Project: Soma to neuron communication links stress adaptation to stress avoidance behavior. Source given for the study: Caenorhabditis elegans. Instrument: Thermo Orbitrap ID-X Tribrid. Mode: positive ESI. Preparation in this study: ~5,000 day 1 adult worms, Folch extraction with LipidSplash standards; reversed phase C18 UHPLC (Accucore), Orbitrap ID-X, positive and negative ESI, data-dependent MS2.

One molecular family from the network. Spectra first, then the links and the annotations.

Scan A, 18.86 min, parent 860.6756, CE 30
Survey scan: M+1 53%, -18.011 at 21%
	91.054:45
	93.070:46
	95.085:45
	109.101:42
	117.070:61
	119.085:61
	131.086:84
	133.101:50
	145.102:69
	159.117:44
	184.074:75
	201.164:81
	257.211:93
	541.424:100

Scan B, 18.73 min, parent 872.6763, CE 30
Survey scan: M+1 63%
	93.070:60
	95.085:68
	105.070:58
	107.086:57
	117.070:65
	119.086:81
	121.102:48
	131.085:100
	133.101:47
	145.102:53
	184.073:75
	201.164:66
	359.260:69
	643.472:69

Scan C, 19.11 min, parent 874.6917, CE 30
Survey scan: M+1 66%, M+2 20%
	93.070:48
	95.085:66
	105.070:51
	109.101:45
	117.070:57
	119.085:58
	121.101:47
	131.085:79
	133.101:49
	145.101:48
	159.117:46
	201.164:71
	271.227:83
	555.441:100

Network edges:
B to C: +2.015, +H2
A to C: +14.016, +CH2

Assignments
C: [M+NH4]+ of TG 53:10, C56H88O6 (rule-based lipid annotation).
B: Fragment formulas: 643.472 C43H63O4+, 201.164 C15H21+, 131.085 C10H11+, 119.086 C9H11+, 117.070 C9H9+, 95.085 C7H11+. Level 4: C56H90NO6+.
A: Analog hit: TG 56:10 | [M+NH4]+ | delta -56.0626 | -C4H8. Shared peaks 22, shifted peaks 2. Likely C55H86O6, observed as [M+NH4]+. Reads as C4H8 fewer (shorter chain). Treat the relationship as a lead only.
